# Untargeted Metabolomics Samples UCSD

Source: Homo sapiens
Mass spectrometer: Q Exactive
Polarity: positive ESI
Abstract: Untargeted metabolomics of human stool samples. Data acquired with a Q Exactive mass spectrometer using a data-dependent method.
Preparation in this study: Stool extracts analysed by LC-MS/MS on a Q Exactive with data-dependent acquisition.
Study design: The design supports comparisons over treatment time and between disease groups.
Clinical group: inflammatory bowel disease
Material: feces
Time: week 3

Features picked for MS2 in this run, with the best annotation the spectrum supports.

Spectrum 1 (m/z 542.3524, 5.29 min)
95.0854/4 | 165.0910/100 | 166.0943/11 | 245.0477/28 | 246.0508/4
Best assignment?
Unknown.

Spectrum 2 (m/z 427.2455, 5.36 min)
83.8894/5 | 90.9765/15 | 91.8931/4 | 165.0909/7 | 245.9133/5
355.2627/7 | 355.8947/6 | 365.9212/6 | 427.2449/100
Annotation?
No confident match or formula.

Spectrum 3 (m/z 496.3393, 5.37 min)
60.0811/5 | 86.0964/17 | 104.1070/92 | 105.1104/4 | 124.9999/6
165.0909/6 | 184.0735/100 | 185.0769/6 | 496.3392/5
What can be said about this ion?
[M+H]+ of LPC 16:0, C24H50NO7P (rule-based lipid annotation). The spectrum gives chain length, not branching or attachment site.

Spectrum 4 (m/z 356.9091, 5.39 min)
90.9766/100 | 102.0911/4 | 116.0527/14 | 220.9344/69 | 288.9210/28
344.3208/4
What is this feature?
No confident match or formula.

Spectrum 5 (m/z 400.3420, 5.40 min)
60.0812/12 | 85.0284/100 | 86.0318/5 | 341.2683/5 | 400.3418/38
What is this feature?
Ion formula C23H46NO4+; adduct and structure open. Confidence 1.00.

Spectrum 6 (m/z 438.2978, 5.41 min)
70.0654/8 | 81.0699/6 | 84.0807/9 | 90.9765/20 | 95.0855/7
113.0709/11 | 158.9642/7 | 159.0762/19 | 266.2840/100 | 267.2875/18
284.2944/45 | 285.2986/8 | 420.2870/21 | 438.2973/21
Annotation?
Level 3: C21H44NO6P | [M+H]+ | LPE O-16:1 or isomer.

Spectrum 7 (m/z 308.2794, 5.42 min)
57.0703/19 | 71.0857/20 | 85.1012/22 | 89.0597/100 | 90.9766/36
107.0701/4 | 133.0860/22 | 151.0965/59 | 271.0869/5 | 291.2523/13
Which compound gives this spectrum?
C16H38NO4+; most likely C16H34O4 as [M+NH4]+. No structure assigned. Likely class: Organooxygen compounds. Confidence 0.98.
Candidates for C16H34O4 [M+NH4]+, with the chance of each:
2-[2-(2-decoxyethoxy)ethoxy]ethanol, CCCCCCCCCCOCCOCCOCCO (0.49)
2-[2-[2-(8-methylnonoxy)ethoxy]ethoxy]ethanol, CC(C)CCCCCCCOCCOCCOCCO (0.14)
2-[2-[2-(3-methylnonoxy)ethoxy]ethoxy]ethanol, CCCCCCC(C)CCOCCOCCOCCO (0.06)
2-[2-[2-(7-methylnonoxy)ethoxy]ethoxy]ethanol, CCC(C)CCCCCCOCCOCCOCCO (0.04)
other (0.27)

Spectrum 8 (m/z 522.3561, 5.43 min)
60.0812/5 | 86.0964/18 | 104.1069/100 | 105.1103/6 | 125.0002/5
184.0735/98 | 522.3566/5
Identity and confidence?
[M+H]+ of LPC 18:1, C26H52NO7P (rule-based lipid annotation).

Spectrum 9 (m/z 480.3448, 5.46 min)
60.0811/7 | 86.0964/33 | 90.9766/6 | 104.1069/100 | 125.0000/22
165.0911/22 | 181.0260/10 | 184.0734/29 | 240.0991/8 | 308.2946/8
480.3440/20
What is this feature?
C24H51NO6P+; most likely C24H50NO6P as [M+H]+. No structure assigned. Confidence 0.92.

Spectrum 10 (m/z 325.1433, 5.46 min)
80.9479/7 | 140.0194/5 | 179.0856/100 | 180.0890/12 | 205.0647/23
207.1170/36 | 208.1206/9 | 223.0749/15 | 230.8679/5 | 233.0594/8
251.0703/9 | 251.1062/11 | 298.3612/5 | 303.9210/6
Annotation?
C20H21O4+; most likely C20H20O4 as [M+H]+. No structure assigned. Confidence 0.94.
Candidates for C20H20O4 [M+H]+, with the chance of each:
ethyl 9-(2-ethoxy-2-oxoethyl)fluorene-9-carboxylate, CCOC(=O)CC1(C(=O)OCC)c2ccccc2-c2ccccc21 (0.30)
CCOC(=O)C1(C(=O)OCC)Cc2ccccc2-c2ccccc21 (in silico) (0.08)
diethyl 2-(9H-fluoren-9-yl)propanedioate, CCOC(=O)C(C(=O)OCC)C1c2ccccc2-c2ccccc21 (0.07)
other (0.55)

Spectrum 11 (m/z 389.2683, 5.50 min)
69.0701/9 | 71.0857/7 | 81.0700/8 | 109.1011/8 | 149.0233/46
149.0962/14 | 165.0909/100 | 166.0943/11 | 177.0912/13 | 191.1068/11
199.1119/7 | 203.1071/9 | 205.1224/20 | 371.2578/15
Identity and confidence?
Ion formula C24H37O4+; adduct and structure open. Confidence 0.99.

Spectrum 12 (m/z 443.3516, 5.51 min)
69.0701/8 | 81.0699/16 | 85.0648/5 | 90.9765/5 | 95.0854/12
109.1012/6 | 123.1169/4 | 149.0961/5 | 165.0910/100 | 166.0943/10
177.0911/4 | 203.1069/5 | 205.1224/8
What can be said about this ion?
Ion formula C29H47O3+; adduct and structure open. Likely class: Prenol lipids. Confidence 1.00.

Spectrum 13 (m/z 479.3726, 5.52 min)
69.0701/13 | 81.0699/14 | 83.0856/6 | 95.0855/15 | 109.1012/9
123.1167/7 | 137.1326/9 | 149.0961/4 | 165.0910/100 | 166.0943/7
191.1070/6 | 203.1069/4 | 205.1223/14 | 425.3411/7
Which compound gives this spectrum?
C29H51O5+; most likely C29H50O5 as [M+H]+. No structure assigned. Confidence 0.97.
Candidates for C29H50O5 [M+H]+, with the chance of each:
Cc1c(C)c2c(c(C)c1O)CCC(C)(CCCC(C)CCCC(C)(O)CCC(O)C(C)(C)O)O2 (0.30)
Cc1c(C)c2c(c(C)c1O)CCC(C)(CCCC(CO)CCCC(CO)CCCC(C)CO)O2 (0.12)
CCC(O)C(O)CCC(C)(O)CCCC(C)CCCC1(C)CCc2c(C)c(O)c(C)c(C)c2O1 (0.06)
other (0.52)

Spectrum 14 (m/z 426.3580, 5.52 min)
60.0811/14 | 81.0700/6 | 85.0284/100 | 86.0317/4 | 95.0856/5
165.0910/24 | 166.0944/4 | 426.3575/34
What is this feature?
CAR 18:1, C25H47NO4, [M+H]+; acylcarnitine by its class-specific fragments.

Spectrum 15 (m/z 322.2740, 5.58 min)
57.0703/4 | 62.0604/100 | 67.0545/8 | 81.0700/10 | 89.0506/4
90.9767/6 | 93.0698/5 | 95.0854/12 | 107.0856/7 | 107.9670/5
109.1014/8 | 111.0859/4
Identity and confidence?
Level 3: NAE 18:3 | C20H35NO2 | [M+H]+.

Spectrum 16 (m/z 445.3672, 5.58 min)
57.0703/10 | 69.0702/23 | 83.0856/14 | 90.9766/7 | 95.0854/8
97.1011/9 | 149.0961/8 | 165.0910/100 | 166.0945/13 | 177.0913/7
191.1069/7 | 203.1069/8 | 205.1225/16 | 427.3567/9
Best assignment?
Ion formula C29H49O3+; adduct and structure open. Confidence 1.00.

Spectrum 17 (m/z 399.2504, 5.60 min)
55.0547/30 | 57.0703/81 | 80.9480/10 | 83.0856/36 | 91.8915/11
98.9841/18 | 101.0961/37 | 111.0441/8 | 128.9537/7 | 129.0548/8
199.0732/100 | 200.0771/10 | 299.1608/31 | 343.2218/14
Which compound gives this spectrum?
[M+H]+ of C18H39O7P: Tri(butoxyethyl)phosphate, CCCCOCCOP(=O)(OCCOCCCC)OCCOCCCC. Confidence 0.93.
Candidates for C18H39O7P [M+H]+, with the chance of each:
Tri(butoxyethyl)phosphate, CCCCOCCOP(=O)(OCCOCCCC)OCCOCCCC (0.93)
other (0.07)

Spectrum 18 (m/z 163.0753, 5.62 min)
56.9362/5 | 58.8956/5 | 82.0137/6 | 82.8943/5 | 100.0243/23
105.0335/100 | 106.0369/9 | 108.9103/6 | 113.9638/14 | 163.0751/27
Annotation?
Ion formula C10H11O2+; adduct and structure open. May be an in-source fragment. Confidence 1.00.

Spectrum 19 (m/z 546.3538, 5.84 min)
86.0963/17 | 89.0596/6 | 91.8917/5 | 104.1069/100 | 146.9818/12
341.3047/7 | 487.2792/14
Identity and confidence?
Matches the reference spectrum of LPC 18:0: C26H54NO7P, ion [M+Na]+.

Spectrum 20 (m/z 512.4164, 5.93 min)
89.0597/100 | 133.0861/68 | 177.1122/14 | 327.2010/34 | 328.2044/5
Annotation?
C26H58NO8+; most likely C26H54O8 as [M+NH4]+. No structure assigned. Confidence 0.96.
Candidates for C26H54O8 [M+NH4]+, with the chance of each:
Dodecylheptaglycol, CCCCCCCCCCCCOCCOCCOCCOCCOCCOCCOCCO (0.30)
CCCCCCCCCCC(C)OCCOCCOCCOCCOCCOCCOCCO (in silico) (0.05)
other (0.65)
